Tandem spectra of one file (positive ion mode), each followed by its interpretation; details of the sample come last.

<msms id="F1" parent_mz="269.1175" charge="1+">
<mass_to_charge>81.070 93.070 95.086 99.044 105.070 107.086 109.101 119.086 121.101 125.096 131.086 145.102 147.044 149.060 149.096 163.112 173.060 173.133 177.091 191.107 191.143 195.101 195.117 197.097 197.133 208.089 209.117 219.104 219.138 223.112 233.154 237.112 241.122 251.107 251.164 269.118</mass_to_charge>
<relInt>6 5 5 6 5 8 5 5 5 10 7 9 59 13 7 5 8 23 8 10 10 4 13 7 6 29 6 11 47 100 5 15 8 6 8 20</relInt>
<annotation>"C6H9+ loss of C11H8O3" "C7H9+ loss of C10H8O3" "C7H11+ loss of C10H6O3" "C5H7O2+ loss of C12H10O" "C8H9+ loss of C9H8O3" "C8H11+ loss of C9H6O3" "" "C9H11+ loss of C8H6O3" "C9H13+ loss of C8H4O3" "" "C10H11+ loss of C7H6O3" "C11H13+ loss of C6H4O3" "C9H7O2+ loss of C8H10O" "C9H9O2+ loss of C8H8O" "C10H13O+ loss of C7H4O2" "" "C11H9O2+ loss of C6H8O" "" "C11H13O2+ loss of C6H4O" "" "" "" "C15H15+ loss of C2H2O3" "C14H13O+ loss of C3H4O2" "C15H17+ loss of C2O3" "C15H12O+•" "" "" "" "C16H15O+ loss of CH2O2" "" "" "C16H17O2+ loss of CO" "C17H15O2+ loss of H2O" "" "C17H17O3+ precursor"</annotation>
</msms>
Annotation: The ion is C17H17O3+. Estimated probability 1.00. Eluted at 464 s.

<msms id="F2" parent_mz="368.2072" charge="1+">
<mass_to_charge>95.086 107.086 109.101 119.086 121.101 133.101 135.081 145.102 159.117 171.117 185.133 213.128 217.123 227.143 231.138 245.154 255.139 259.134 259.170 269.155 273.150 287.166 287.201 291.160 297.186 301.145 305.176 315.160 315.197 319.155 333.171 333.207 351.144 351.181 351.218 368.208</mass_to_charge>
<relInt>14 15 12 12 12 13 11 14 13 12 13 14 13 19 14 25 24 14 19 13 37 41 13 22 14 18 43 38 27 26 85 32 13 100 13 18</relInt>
<annotation>"C7H11+" "C8H11+" "C8H13+" "C9H11+" "C9H13+" "C10H13+" "C9H11O+" "C11H13+" "C12H15+" "C13H15+ loss of C6H15NO6" "C14H17+ loss of C5H13NO6" "" "C14H17O2+ loss of C5H13NO4" "C16H19O+ loss of C3H11NO5" "C15H19O2+ loss of C4H11NO4" "C16H21O2+ loss of C3H9NO4" "C17H19O2+ loss of C2H11NO4" "" "C17H23O2+ loss of C2H7NO4" "C18H21O2+ loss of CH9NO4" "C17H21O3+ loss of C2H9NO3" "C18H23O3+ loss of CH7NO3" "" "C17H23O4+ loss of C2H7NO2" "" "C18H21O4+ loss of CH9NO2" "C18H25O4+ loss of CH5NO2" "C19H23O4+ loss of 2 H2O + NH3" "" "C18H23O5+ loss of CH7NO" "C19H25O5+ loss of H2O + NH3" "" "" "C19H27O6+ loss of NH3" "" "C19H30NO6+ precursor"</annotation>
</msms>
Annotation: C19H30NO6+; most likely C19H26O6 as [M+NH4]+. No structure assigned. Estimated probability 0.97. Eluted at 465 s.

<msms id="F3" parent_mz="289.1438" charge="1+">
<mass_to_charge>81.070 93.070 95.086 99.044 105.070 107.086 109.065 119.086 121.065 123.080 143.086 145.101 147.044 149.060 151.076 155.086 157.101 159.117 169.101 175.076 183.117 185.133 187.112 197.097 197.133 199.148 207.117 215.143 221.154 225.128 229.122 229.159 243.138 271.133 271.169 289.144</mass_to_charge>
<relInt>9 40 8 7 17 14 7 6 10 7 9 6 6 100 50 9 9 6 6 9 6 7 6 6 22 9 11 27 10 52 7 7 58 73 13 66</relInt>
<annotation>"C6H9+" "C7H9+ loss of C10H12O4" "C7H11+ loss of C10H10O4" "C5H7O2+ loss of C12H14O2" "C8H9+ loss of C9H12O4" "C8H11+ loss of C9H10O4" "C7H9O+ loss of C10H12O3" "C9H11+ loss of C8H10O4" "C8H9O+ loss of C9H12O3" "C8H11O+ loss of C9H10O3" "C11H11+ loss of C6H10O4" "C11H13+ loss of C6H8O4" "C9H7O2+ loss of C8H14O2" "C9H9O2+ loss of C8H12O2" "C9H11O2+ loss of C8H10O2" "C12H11+ loss of C5H10O4" "C12H13+ loss of C5H8O4" "C12H15+ loss of C5H6O4" "C13H13+ loss of C4H8O4" "C11H11O2+ loss of C6H10O2" "C14H15+ loss of C3H6O4" "C14H17+ loss of C3H4O4" "C13H15O+ loss of C4H6O3" "C14H13O+ loss of C3H8O3" "C15H17+ loss of C2H4O4" "C15H19+ loss of C2H2O4" "C16H15+ loss of CH6O4" "C15H19O+ loss of C2H2O3" "" "C16H17O+ loss of CH2O2 + H2O" "C15H17O2+ loss of C2H4O2" "" "C16H19O2+ loss of CH2O2" "C17H19O3+ loss of H2O" "" "C17H21O4+ precursor"</annotation>
</msms>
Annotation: The ion is C17H21O4+. Estimated probability 1.00. Eluted at 466 s.

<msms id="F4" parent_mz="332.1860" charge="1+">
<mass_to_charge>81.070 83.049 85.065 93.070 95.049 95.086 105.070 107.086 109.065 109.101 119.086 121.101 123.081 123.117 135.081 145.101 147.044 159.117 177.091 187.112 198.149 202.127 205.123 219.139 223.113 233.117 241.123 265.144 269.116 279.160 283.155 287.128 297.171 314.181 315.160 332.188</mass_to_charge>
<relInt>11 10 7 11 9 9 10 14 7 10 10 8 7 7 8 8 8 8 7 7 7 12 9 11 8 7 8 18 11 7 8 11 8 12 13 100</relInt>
<annotation>"C6H9+" "C5H7O+" "C5H9O+" "C7H9+" "C6H7O+" "C7H11+" "C8H9+" "C8H11+" "C7H9O+" "C8H13+" "C9H11+" "C9H13+" "C8H11O+" "C9H15+" "C9H11O+ loss of C10H15NO3" "C11H13+ loss of C8H13NO4" "C9H7O2+ loss of C10H19NO2" "C12H15+ loss of C7H11NO4" "C11H13O2+ loss of C8H13NO2" "C13H15O+ loss of C6H11NO3" "C11H20NO2+ loss of C8H6O2" "" "C13H17O2+ loss of C6H9NO2" "C14H19O2+ loss of C5H7NO2" "C16H15O+ loss of C3H11NO3" "C14H17O3+ loss of C5H9NO" "C16H17O2+ loss of C3H9NO2" "C15H21O4+ loss of C4H5N" "" "C16H23O4+ loss of C3H3N" "" "C17H19O4+ loss of C2H7N" "" "" "C19H23O4+ loss of NH3" "C19H26NO4+ precursor"</annotation>
</msms>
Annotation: The ion is C19H26NO4+. Estimated probability 0.99. Eluted at 467 s.

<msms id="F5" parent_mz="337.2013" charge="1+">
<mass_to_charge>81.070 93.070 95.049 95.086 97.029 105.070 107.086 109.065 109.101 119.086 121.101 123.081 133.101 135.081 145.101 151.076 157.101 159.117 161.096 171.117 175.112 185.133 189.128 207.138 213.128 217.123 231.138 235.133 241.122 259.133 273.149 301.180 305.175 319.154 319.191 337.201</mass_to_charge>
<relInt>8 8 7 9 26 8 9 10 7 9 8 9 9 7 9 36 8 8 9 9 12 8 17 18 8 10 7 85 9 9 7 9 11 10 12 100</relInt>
<annotation>"C6H9+" "C7H9+" "C6H7O+" "C7H11+" "C5H5O2+" "C8H9+" "C8H11+" "C7H9O+" "C8H13+" "C9H11+" "C9H13+" "C8H11O+" "C10H13+" "C9H11O+" "C11H13+ loss of C8H16O5" "C9H11O2+ loss of C10H18O3" "C12H13+ loss of C7H16O5" "C12H15+ loss of C7H14O5" "C11H13O+ loss of C8H16O4" "C13H15+ loss of C6H14O5" "C12H15O+ loss of C7H14O4" "C14H17+ loss of C5H12O5" "C13H17O+ loss of C6H12O4" "C13H19O2+ loss of C6H10O3" "" "C14H17O2+ loss of C5H12O3" "C15H19O2+ loss of C4H10O3" "C14H19O3+ loss of C5H10O2" "C16H17O2+ loss of C3H12O3" "C16H19O3+ loss of C3H10O2" "C17H21O3+ loss of C2H8O2" "C19H25O3+ loss of 2 H2O" "C18H25O4+ loss of CH4O" "" "C19H27O4+ loss of H2O" "C19H29O5+ precursor"</annotation>
</msms>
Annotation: The ion is C19H29O5+. Estimated probability 1.00. Eluted at 468 s.

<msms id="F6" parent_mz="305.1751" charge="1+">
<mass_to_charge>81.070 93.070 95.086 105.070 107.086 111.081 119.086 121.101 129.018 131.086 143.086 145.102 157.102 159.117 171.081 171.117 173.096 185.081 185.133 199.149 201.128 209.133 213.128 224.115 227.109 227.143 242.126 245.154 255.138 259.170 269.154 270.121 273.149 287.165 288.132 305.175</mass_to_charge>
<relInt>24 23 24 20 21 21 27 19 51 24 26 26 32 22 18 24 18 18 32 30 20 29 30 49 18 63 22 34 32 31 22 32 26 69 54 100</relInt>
<annotation>"C6H9+" "C7H9+" "C7H11+" "C8H9+" "C8H11+ loss of C10H14O4" "C7H11O+ loss of C11H14O3" "C9H11+ loss of C9H14O4" "C9H13+ loss of C9H12O4" "C5H5O4+ loss of C13H20" "C10H11+ loss of C8H14O4" "C11H11+ loss of C7H14O4" "C11H13+ loss of C7H12O4" "C12H13+ loss of C6H12O4" "C12H15+ loss of C6H10O4" "C12H11O+ loss of C6H14O3" "C13H15+ loss of C5H10O4" "C12H13O+ loss of C6H12O3" "C9H13O4+ loss of C9H12" "C14H17+ loss of C4H8O4" "C15H19+ loss of C3H6O4" "C14H17O+ loss of C4H8O3" "C16H17+ loss of C2H8O4" "C15H17O+ loss of C3H8O3" "" "" "C16H19O+ loss of C2H6O3" "" "C16H21O2+ loss of C2H4O2" "C17H19O2+ loss of CH6O2" "C17H23O2+ loss of CH2O2" "C18H21O2+ loss of 2 H2O" "" "C17H21O3+ loss of CH4O" "C18H23O3+ loss of H2O" "" "C18H25O4+ precursor"</annotation>
</msms>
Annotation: The ion is C18H25O4+. Estimated probability 1.00. Eluted at 471 s.

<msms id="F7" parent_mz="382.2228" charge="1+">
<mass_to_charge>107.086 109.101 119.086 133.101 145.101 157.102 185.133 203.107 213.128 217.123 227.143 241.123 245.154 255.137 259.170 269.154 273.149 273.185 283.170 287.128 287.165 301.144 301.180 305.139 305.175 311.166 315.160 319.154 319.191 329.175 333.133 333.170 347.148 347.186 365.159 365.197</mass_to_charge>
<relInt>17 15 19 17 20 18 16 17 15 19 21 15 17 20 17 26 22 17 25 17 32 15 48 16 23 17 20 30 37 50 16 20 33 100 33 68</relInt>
<annotation>"C8H11+" "C8H13+" "C9H11+" "C10H13+" "C11H13+" "C12H13+" "C14H17+ loss of C6H15NO6" "C13H15O2+ loss of C7H17NO4" "" "C14H17O2+ loss of C6H15NO4" "" "" "C16H21O2+ loss of C4H11NO4" "C17H19O2+ loss of C3H13NO4" "C17H23O2+ loss of C3H9NO4" "C18H21O2+ loss of C2H11NO4" "C17H21O3+ loss of C3H11NO3" "C18H25O2+ loss of C2H7NO4" "C19H23O2+ loss of CH9NO4" "C17H19O4+ loss of C3H13NO2" "C18H23O3+ loss of C2H9NO3" "C18H21O4+ loss of C2H11NO2" "C19H25O3+ loss of CH7NO3" "C17H21O5+ loss of C3H11NO" "C18H25O4+ loss of C2H7NO2" "C20H23O3+ loss of H9NO3" "C19H23O4+ loss of CH9NO2" "C18H23O5+ loss of C2H9NO" "C19H27O4+ loss of CH5NO2" "C20H25O4+ loss of 2 H2O + NH3" "" "C19H25O5+ loss of CH7NO" "" "C20H27O5+ loss of H2O + NH3" "" "C20H29O6+ loss of NH3"</annotation>
</msms>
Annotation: C20H32NO6+; most likely C20H28O6 as [M+NH4]+. No structure assigned. Estimated probability 0.96. Eluted at 471 s.

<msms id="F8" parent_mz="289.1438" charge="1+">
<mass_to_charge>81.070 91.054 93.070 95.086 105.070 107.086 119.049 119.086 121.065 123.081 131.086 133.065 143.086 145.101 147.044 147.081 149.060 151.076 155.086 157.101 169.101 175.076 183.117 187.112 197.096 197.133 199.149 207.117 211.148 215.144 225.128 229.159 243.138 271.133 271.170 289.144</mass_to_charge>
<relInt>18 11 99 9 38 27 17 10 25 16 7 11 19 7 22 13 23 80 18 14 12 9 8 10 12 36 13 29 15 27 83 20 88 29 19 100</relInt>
<annotation>"C6H9+" "C7H7+ loss of C10H14O4" "C7H9+ loss of C10H12O4" "C7H11+ loss of C10H10O4" "C8H9+ loss of C9H12O4" "C8H11+ loss of C9H10O4" "C8H7O+ loss of C9H14O3" "C9H11+ loss of C8H10O4" "C8H9O+ loss of C9H12O3" "C8H11O+ loss of C9H10O3" "C10H11+ loss of C7H10O4" "C9H9O+ loss of C8H12O3" "C11H11+ loss of C6H10O4" "C11H13+ loss of C6H8O4" "C9H7O2+ loss of C8H14O2" "C10H11O+ loss of C7H10O3" "C9H9O2+ loss of C8H12O2" "C9H11O2+ loss of C8H10O2" "C12H11+ loss of C5H10O4" "C12H13+ loss of C5H8O4" "C13H13+ loss of C4H8O4" "C11H11O2+ loss of C6H10O2" "C14H15+ loss of C3H6O4" "C13H15O+ loss of C4H6O3" "C14H13O+ loss of C3H8O3" "C15H17+ loss of C2H4O4" "C15H19+ loss of C2H2O4" "C16H15+ loss of CH6O4" "C16H19+ loss of CH2O4" "C15H19O+ loss of C2H2O3" "C16H17O+ loss of CH2O2 + H2O" "" "C16H19O2+ loss of CH2O2" "C17H19O3+ loss of H2O" "" "C17H21O4+ precursor"</annotation>
</msms>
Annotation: The ion is C17H21O4+. Estimated probability 1.00. Eluted at 472 s.

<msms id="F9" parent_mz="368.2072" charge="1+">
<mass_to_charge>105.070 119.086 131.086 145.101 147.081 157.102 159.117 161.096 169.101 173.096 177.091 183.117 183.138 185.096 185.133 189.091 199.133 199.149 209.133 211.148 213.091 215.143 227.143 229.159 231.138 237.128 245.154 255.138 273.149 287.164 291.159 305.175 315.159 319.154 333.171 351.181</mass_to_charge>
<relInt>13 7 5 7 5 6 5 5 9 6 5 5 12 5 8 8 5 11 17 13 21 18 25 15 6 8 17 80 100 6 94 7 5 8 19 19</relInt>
<annotation>"C8H9+" "C9H11+" "C10H11+" "C11H13+" "C10H11O+" "C12H13+" "C12H15+" "C11H13O+" "C13H13+ loss of C6H17NO6" "C12H13O+ loss of C7H17NO5" "C11H13O2+ loss of C8H17NO4" "C14H15+ loss of C5H15NO6" "C11H19O2+ loss of C8H11NO4" "C13H13O+ loss of C6H17NO5" "C14H17+ loss of C5H13NO6" "C12H13O2+ loss of C7H17NO4" "C11H19O3+ loss of C8H11NO3" "C15H19+ loss of C4H11NO6" "C16H17+ loss of C3H13NO6" "C16H19+ loss of C3H11NO6" "" "C15H19O+ loss of C4H11NO5" "C16H19O+ loss of C3H11NO5" "C16H21O+ loss of C3H9NO5" "C15H19O2+ loss of C4H11NO4" "C17H17O+ loss of C2H13NO5" "C16H21O2+ loss of C3H9NO4" "C17H19O2+ loss of C2H11NO4" "C17H21O3+ loss of C2H9NO3" "C18H23O3+ loss of CH7NO3" "C17H23O4+ loss of C2H7NO2" "C18H25O4+ loss of CH5NO2" "C19H23O4+ loss of 2 H2O + NH3" "C18H23O5+ loss of CH7NO" "C19H25O5+ loss of H2O + NH3" "C19H27O6+ loss of NH3"</annotation>
</msms>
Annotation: C19H30NO6+; most likely C19H26O6 as [M+NH4]+. No structure assigned. Estimated probability 1.00. Eluted at 473 s.

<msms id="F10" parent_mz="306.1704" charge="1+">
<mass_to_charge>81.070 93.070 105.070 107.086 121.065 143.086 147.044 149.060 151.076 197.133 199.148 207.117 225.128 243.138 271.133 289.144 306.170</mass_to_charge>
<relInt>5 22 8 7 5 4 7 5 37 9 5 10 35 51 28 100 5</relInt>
<annotation>"C6H9+" "C7H9+" "C8H9+" "C8H11+ loss of C9H13NO4" "C8H9O+ loss of C9H15NO3" "C11H11+ loss of C6H13NO4" "C9H7O2+ loss of C8H17NO2" "C9H9O2+ loss of C8H15NO2" "C9H11O2+ loss of C8H13NO2" "C15H17+ loss of C2H7NO4" "C15H19+ loss of C2H5NO4" "C16H15+ loss of CH9NO4" "C16H17O+ loss of CH7NO3" "C16H19O2+ loss of CH5NO2" "C17H19O3+ loss of H2O + NH3" "C17H21O4+ loss of NH3" "C17H24NO4+ precursor"</annotation>
</msms>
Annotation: C17H24NO4+; most likely C17H20O4 as [M+NH4]+. No structure assigned. Estimated probability 0.99. Eluted at 473 s.

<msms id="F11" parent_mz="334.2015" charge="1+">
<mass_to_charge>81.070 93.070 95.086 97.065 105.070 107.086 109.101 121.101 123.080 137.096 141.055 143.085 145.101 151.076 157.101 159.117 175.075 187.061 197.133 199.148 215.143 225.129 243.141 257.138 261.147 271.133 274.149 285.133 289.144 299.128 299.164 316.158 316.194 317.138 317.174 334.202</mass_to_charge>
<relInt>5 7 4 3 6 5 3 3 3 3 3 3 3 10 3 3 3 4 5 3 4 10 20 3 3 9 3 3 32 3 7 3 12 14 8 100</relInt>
<annotation>"C6H9+" "C7H9+" "C7H11+" "C6H9O+" "C8H9+" "C8H11+" "C8H13+" "C9H13+" "C8H11O+" "C9H13O+ loss of C10H15NO3" "C7H9O3+ loss of C12H19NO" "C11H11+ loss of C8H17NO4" "C11H13+ loss of C8H15NO4" "C9H11O2+ loss of C10H17NO2" "C12H13+ loss of C7H15NO4" "C12H15+ loss of C7H13NO4" "C11H11O2+ loss of C8H17NO2" "" "C15H17+ loss of C4H11NO4" "C15H19+ loss of C4H9NO4" "C15H19O+ loss of C4H9NO3" "" "" "" "" "C17H19O3+ loss of C2H9NO" "" "" "C17H21O4+ loss of C2H7N" "" "C19H23O3+ loss of H2O + NH3" "" "" "" "" "C19H28NO4+ precursor"</annotation>
</msms>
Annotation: The ion is C19H28NO4+. Estimated probability 0.99. Eluted at 473 s.

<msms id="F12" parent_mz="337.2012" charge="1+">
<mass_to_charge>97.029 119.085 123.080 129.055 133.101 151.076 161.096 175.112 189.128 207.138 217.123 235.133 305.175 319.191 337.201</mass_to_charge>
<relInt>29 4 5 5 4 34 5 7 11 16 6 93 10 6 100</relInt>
<annotation>"C5H5O2+" "C9H11+" "C8H11O+" "C6H9O3+" "C10H13+" "C9H11O2+ loss of C10H18O3" "C11H13O+ loss of C8H16O4" "C12H15O+ loss of C7H14O4" "C13H17O+ loss of C6H12O4" "C13H19O2+ loss of C6H10O3" "C14H17O2+ loss of C5H12O3" "C14H19O3+ loss of C5H10O2" "C18H25O4+ loss of CH4O" "C19H27O4+ loss of H2O" "C19H29O5+ precursor"</annotation>
</msms>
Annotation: C19H29O5+; most likely C19H28O5 as [M+H]+. No structure assigned. Estimated probability 0.83. Eluted at 474 s.

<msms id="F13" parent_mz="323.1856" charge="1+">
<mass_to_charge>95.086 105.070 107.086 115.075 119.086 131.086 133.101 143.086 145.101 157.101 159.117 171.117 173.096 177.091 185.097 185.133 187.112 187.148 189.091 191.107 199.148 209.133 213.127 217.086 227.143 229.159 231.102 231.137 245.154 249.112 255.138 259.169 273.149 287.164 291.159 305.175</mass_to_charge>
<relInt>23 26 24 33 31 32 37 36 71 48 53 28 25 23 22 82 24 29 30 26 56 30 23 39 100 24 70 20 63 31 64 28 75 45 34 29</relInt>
<annotation>"C7H11+" "C8H9+" "C8H11+" "C6H11O2+" "C9H11+" "C10H11+ loss of C8H16O5" "C10H13+ loss of C8H14O5" "C11H11+ loss of C7H16O5" "C11H13+ loss of C7H14O5" "C12H13+ loss of C6H14O5" "C12H15+ loss of C6H12O5" "C13H15+ loss of C5H12O5" "C12H13O+ loss of C6H14O4" "C11H13O2+ loss of C7H14O3" "" "C14H17+ loss of C4H10O5" "C13H15O+ loss of C5H12O4" "C14H19+ loss of C4H8O5" "C12H13O2+ loss of C6H14O3" "C12H15O2+ loss of C6H12O3" "C15H19+ loss of C3H8O5" "C16H17+ loss of C2H10O5" "C15H17O+ loss of C3H10O4" "" "C16H19O+ loss of C2H8O4" "C16H21O+ loss of C2H6O4" "" "" "C16H21O2+ loss of C2H6O3" "C14H17O4+ loss of C4H10O" "C17H19O2+ loss of CH8O3" "C17H23O2+ loss of CH2O2 + H2O" "C17H21O3+ loss of CH6O2" "C18H23O3+ loss of 2 H2O" "C17H23O4+ loss of CH4O" "C18H25O4+ loss of H2O"</annotation>
</msms>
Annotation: The ion is C18H27O5+. Estimated probability 1.00. Eluted at 482 s.

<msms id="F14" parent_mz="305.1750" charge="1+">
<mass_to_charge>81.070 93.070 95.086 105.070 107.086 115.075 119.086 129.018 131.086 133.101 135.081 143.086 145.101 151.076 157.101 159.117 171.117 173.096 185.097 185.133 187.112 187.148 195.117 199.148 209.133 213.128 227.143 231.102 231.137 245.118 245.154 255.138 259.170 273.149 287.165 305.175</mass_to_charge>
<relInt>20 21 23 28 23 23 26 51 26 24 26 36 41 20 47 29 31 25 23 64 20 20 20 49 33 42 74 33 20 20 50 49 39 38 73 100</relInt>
<annotation>"C6H9+" "C7H9+" "C7H11+" "C8H9+" "C8H11+ loss of C10H14O4" "C6H11O2+ loss of C12H14O2" "C9H11+ loss of C9H14O4" "C5H5O4+ loss of C13H20" "C10H11+ loss of C8H14O4" "C10H13+ loss of C8H12O4" "C9H11O+ loss of C9H14O3" "C11H11+ loss of C7H14O4" "C11H13+ loss of C7H12O4" "C9H11O2+ loss of C9H14O2" "C12H13+ loss of C6H12O4" "C12H15+ loss of C6H10O4" "C13H15+ loss of C5H10O4" "C12H13O+ loss of C6H12O3" "C13H13O+ loss of C5H12O3" "C14H17+ loss of C4H8O4" "C13H15O+ loss of C5H10O3" "C14H19+ loss of C4H6O4" "C15H15+ loss of C3H10O4" "C15H19+ loss of C3H6O4" "C16H17+ loss of C2H8O4" "C15H17O+ loss of C3H8O3" "C16H19O+ loss of C2H6O3" "C14H15O3+ loss of C4H10O" "C15H19O2+ loss of C3H6O2" "C15H17O3+ loss of C3H8O" "C16H21O2+ loss of C2H4O2" "C17H19O2+ loss of CH6O2" "C17H23O2+ loss of CH2O2" "C17H21O3+ loss of CH4O" "C18H23O3+ loss of H2O" "C18H25O4+ precursor"</annotation>
</msms>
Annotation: The ion is C18H25O4+. Estimated probability 1.00. Eluted at 482 s.

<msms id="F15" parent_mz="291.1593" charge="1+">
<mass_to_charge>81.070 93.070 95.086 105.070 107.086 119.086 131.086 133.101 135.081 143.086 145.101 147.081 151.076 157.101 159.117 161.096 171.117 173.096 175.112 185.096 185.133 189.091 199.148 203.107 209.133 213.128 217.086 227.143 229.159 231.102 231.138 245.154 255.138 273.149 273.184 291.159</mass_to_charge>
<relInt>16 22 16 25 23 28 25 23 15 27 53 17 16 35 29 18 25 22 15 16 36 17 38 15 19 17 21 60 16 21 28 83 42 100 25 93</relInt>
<annotation>"C6H9+" "C7H9+ loss of C10H14O4" "C7H11+ loss of C10H12O4" "C8H9+ loss of C9H14O4" "C8H11+ loss of C9H12O4" "C9H11+ loss of C8H12O4" "C10H11+ loss of C7H12O4" "C10H13+ loss of C7H10O4" "C9H11O+ loss of C8H12O3" "C11H11+ loss of C6H12O4" "C11H13+ loss of C6H10O4" "C10H11O+ loss of C7H12O3" "C9H11O2+ loss of C8H12O2" "C12H13+ loss of C5H10O4" "C12H15+ loss of C5H8O4" "C11H13O+ loss of C6H10O3" "C13H15+ loss of C4H8O4" "C12H13O+ loss of C5H10O3" "C12H15O+ loss of C5H8O3" "C13H13O+ loss of C4H10O3" "C14H17+ loss of C3H6O4" "C12H13O2+ loss of C5H10O2" "C15H19+ loss of C2H4O4" "C13H15O2+ loss of C4H8O2" "C16H17+ loss of CH6O4" "C15H17O+ loss of C2H6O3" "C13H13O3+ loss of C4H10O" "C16H19O+ loss of CH2O2 + H2O" "C16H21O+ loss of CH2O3" "C14H15O3+ loss of C3H8O" "C15H19O2+ loss of C2H4O2" "C16H21O2+ loss of CH2O2" "C17H19O2+ loss of 2 H2O" "C17H21O3+ loss of H2O" "" "C17H23O4+ precursor"</annotation>
</msms>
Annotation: The ion is C17H23O4+. Estimated probability 1.00. May be an in-source fragment of F13. Eluted at 484 s.

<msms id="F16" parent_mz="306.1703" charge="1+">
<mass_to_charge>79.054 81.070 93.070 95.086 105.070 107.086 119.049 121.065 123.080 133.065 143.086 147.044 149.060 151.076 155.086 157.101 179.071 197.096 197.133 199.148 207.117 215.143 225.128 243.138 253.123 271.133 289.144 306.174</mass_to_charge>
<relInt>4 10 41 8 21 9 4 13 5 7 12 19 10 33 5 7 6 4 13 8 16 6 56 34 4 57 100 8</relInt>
<annotation>"C6H7+" "C6H9+" "C7H9+" "C7H11+" "C8H9+" "C8H11+ loss of C9H13NO4" "C8H7O+ loss of C9H17NO3" "C8H9O+ loss of C9H15NO3" "C8H11O+ loss of C9H13NO3" "C9H9O+ loss of C8H15NO3" "C11H11+ loss of C6H13NO4" "C9H7O2+ loss of C8H17NO2" "C9H9O2+ loss of C8H15NO2" "C9H11O2+ loss of C8H13NO2" "C12H11+ loss of C5H13NO4" "C12H13+ loss of C5H11NO4" "C10H11O3+ loss of C7H13NO" "C14H13O+ loss of C3H11NO3" "C15H17+ loss of C2H7NO4" "C15H19+ loss of C2H5NO4" "C16H15+ loss of CH9NO4" "C15H19O+ loss of C2H5NO3" "C16H17O+ loss of CH7NO3" "C16H19O2+ loss of CH5NO2" "C17H17O2+ loss of 2 H2O + NH3" "C17H19O3+ loss of H2O + NH3" "C17H21O4+ loss of NH3" ""</annotation>
</msms>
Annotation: C17H24NO4+; most likely C17H20O4 as [M+NH4]+. No structure assigned. Estimated probability 0.99. Eluted at 485 s.

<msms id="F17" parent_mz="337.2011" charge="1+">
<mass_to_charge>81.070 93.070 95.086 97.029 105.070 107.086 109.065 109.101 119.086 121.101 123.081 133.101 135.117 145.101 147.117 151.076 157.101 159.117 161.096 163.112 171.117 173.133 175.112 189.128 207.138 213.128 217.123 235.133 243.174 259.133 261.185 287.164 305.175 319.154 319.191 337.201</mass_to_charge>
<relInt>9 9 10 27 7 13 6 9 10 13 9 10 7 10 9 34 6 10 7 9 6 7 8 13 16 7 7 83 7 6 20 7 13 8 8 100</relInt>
<annotation>"C6H9+" "C7H9+" "C7H11+" "C5H5O2+" "C8H9+" "C8H11+" "C7H9O+" "C8H13+" "C9H11+" "C9H13+" "C8H11O+" "C10H13+" "C10H15+" "C11H13+ loss of C8H16O5" "C11H15+ loss of C8H14O5" "C9H11O2+ loss of C10H18O3" "C12H13+ loss of C7H16O5" "C12H15+ loss of C7H14O5" "C11H13O+ loss of C8H16O4" "C11H15O+ loss of C8H14O4" "C13H15+ loss of C6H14O5" "C13H17+ loss of C6H12O5" "C12H15O+ loss of C7H14O4" "C13H17O+ loss of C6H12O4" "C13H19O2+ loss of C6H10O3" "" "C14H17O2+ loss of C5H12O3" "C14H19O3+ loss of C5H10O2" "C17H23O+ loss of C2H6O4" "C16H19O3+ loss of C3H10O2" "C17H25O2+ loss of C2H4O3" "C18H23O3+ loss of CH6O2" "C18H25O4+ loss of CH4O" "" "C19H27O4+ loss of H2O" "C19H29O5+ precursor"</annotation>
</msms>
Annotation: The ion is C19H29O5+. Estimated probability 1.00. Eluted at 486 s.

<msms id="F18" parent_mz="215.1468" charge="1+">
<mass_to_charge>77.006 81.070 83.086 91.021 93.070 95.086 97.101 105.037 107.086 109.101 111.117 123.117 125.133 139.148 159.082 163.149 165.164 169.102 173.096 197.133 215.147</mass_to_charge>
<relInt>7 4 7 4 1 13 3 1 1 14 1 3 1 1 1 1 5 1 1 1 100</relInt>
<annotation>"C2H5OS+ loss of C10H18" "C6H9+ loss of C6H14OS" "C6H11+ loss of C6H12OS" "C3H7OS+ loss of C9H16" "C7H9+ loss of C5H14OS" "C7H11+ loss of C5H12OS" "C7H13+ loss of C5H10OS" "C4H9OS+ loss of C8H14" "C8H11+ loss of C4H12OS" "C8H13+ loss of C4H10OS" "C8H15+ loss of C4H8OS" "C9H15+ loss of C3H8OS" "C9H17+ loss of C3H6OS" "C10H19+ loss of C2H4OS" "" "C12H19+ loss of H4OS" "C12H21+ loss of H2OS" "" "" "" "C12H23OS+ precursor"</annotation>
</msms>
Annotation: The ion is C12H23OS+. Estimated probability 1.00. Eluted at 487 s.

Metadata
Source given for the study: environmental samples
Acquired on: Q Exactive
Study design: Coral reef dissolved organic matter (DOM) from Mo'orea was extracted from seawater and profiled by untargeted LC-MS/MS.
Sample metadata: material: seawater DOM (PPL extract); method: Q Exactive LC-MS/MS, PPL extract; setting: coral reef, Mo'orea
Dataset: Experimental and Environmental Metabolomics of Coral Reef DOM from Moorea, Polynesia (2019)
